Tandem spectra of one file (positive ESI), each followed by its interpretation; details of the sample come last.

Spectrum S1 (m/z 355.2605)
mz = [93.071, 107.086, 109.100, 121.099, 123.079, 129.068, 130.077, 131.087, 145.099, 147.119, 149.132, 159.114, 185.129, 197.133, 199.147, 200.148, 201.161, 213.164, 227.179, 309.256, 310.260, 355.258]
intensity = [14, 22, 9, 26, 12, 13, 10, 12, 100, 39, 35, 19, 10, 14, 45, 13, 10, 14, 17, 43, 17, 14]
annotation = ["", "C8H11+", "C8H13+", "", "C8H11O+", "C10H9+", "", "", "C11H13+", "", "C11H17+", "", "", "", "C15H19+ loss of C9H16O2", "", "", "C16H21+ loss of C8H14O2", "C17H23+ loss of C7H12O2", "C23H33+ loss of CH2O2", "", "C24H35O2+ (precursor)"]
Interpretation: Composition C24H35O2+; not identified further. May be an in-source fragment. Retention time: 356 s.

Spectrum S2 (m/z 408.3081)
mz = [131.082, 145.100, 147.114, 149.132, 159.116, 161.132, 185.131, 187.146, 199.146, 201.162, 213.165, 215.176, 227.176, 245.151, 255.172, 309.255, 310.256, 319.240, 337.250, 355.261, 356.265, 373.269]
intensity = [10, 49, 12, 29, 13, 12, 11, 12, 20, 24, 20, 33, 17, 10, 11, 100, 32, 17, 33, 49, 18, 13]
annotation = ["", "C11H13+", "", "C11H17+", "C12H15+", "C12H17+", "C14H17+", "", "C15H19+", "C15H21+", "", "", "", "", "", "C23H33+ loss of CH9NO4", "", "", "C24H33O+ loss of H9NO3", "C24H35O2+ loss of 2 H2O + NH3", "", ""]
Interpretation: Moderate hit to 12-Ketolithocholic acid, CC12C(=O)CC3C(CCC4CC(O)CCC43C)C1CCC2C(C)CCC(=O)O; C24H38O4 as [M+NH4]+. The formula is firmer than the structure. Retention time: 356 s.

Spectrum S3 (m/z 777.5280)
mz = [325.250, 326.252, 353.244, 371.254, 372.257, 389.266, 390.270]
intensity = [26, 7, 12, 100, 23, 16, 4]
annotation = ["C23H33O+", "", "C24H33O2+", "C24H35O3+", "", "C24H37O4+", ""]
Interpretation: Composition C48H73O8+; not identified further. Retention time: 364 s.

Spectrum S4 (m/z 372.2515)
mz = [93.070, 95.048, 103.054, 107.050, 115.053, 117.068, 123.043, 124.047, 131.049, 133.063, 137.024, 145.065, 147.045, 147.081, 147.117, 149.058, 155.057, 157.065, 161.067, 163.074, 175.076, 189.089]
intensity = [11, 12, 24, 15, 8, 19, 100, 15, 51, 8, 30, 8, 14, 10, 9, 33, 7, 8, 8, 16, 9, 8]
annotation = ["C7H9+", "C6H7O+", "C8H7+", "", "C9H7+", "", "C7H7O2+", "", "C9H7O+", "", "", "", "", "", "C11H15+", "C9H9O2+", "", "C11H9O+", "", "C10H11O2+", "", "C12H13O2+ loss of C11H21NO"]
Interpretation: C23H34NO3+; most likely C23H33NO3 as [M+H]+. No structure assigned. Retention time: 397 s.
Possible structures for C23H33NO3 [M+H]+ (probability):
  CC(C)CNC(=O)C=CC=CCCCCCCC=Cc1ccc(O)c(O)c1 (in silico) (0.17)
  CC(C)CNC(=O)C=CCCCCCCCC=Cc1ccc2c(c1)OCO2 (0.08)
  other (0.75)

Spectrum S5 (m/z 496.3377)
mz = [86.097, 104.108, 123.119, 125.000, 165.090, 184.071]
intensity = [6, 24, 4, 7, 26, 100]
annotation = ["", "", "", "C2H6O4P+", "C10H13O2+", ""]
Interpretation: LPC 16:0, C24H50NO7P, [M+H]+; lysophosphatidylcholine by its class-specific fragments. Branching and the place of the chain on the backbone are not determined. Retention time: 401 s.

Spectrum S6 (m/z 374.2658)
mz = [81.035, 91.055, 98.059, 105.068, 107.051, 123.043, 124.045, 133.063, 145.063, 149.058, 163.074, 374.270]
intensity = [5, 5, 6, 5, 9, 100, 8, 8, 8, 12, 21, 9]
annotation = ["", "", "C5H8NO+", "C8H9+", "", "C7H7O2+", "", "", "C10H9O+", "C9H9O2+", "C10H11O2+", "C23H36NO3+ (precursor)"]
Interpretation: Composition C23H36NO3+; not identified further. Retention time: 408 s.

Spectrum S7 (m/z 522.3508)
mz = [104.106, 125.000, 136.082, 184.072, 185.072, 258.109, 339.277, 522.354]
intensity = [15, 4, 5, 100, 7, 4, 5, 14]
annotation = ["C5H14NO+", "C2H6O4P+", "", "C5H15NO4P+", "", "C8H21NO6P+", "", "C26H53NO7P+ (precursor)"]
Interpretation: [M+H]+ of LPC 18:1, C26H52NO7P (rule-based lipid annotation). The chain is known only by its carbons and double bonds. Retention time: 411 s.

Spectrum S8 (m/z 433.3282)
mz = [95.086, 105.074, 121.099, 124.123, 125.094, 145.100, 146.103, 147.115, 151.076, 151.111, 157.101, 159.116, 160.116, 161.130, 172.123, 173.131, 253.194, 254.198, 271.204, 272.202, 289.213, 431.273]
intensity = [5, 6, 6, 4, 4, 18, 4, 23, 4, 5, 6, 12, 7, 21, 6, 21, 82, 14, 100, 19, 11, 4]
annotation = ["C7H11+", "", "", "", "", "C11H13+", "", "C11H15+", "C9H11O2+", "C10H15O+", "C12H13+", "C12H15+", "", "C12H17+", "", "C13H17+", "", "", "C19H27O+ loss of C8H18O3", "", "C19H29O2+ loss of C8H16O2", ""]
Interpretation: Composition C27H45O4+; not identified further. Retention time: 438 s.

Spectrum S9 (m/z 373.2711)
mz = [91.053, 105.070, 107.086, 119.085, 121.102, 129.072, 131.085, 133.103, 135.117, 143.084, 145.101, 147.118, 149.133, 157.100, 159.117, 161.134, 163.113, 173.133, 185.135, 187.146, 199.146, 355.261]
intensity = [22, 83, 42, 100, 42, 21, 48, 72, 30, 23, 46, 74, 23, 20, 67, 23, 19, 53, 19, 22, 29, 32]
annotation = ["C7H7+", "C8H9+", "C8H11+", "C9H11+", "C9H13+", "", "C10H11+", "", "", "C11H11+", "C11H13+", "", "", "C12H13+", "C12H15+", "", "", "", "", "C14H19+ loss of C10H18O3", "C15H19+ loss of C9H18O3", "C24H35O2+ loss of H2O"]
Interpretation: Composition C24H37O3+; not identified further. Likely class: Steroids and steroid derivatives. Retention time: 446 s.

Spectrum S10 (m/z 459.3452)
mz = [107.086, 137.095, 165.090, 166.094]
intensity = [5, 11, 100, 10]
annotation = ["C8H11+", "C9H13O+", "C10H13O2+", ""]
Interpretation: Composition C29H47O4+; not identified further. Retention time: 446 s.

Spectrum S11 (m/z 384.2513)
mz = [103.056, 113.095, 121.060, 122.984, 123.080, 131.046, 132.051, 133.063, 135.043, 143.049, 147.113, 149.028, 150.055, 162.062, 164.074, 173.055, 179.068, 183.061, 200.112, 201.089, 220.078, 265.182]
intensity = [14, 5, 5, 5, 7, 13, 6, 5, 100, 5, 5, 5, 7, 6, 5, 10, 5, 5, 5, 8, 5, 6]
annotation = ["", "C7H13O+", "", "", "C8H11O+", "", "", "", "C8H7O2+", "C10H7O+", "", "", "C8H8NO2+", "", "", "", "C10H11O3+", "", "", "C13H13O2+ loss of C11H21NO", "", ""]
Interpretation: Composition C24H34NO3+; not identified further. Retention time: 472 s.

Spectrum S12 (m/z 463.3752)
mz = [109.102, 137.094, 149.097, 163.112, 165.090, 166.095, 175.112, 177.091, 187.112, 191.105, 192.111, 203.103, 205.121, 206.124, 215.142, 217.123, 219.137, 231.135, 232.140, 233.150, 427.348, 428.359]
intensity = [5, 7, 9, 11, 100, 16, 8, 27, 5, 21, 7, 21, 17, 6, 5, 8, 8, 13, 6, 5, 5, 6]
annotation = ["", "", "", "C11H15O+", "C10H13O2+", "", "C12H15O+", "", "C13H15O+", "C12H15O2+", "", "", "C13H17O2+", "", "C15H19O+", "", "C14H19O2+", "C15H19O2+", "", "", "", ""]
Interpretation: Composition C29H51O4+; not identified further. This ion alone may not settle the call. Retention time: 518 s.

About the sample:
Listed for the study as a whole: Homo sapiens, Bacteria
Mass spectrometer: Orbitrap Fusion
Study design: Fecal samples from patients with ulcerative colitis of varying endoscopic severity were profiled by metabolomics and TMT metaproteomics. The design compares severity groups (UC 1 to 5) based on clinical endoscopic scores.
Preparation in this study: Fecal samples; TMT MS3 quantitative proteomics on Orbitrap Fusion; metabolomics by LC-MS/MS on Bruker Maxis qTOF.
Project: UC Severity Multiomics MSV000082094
Repository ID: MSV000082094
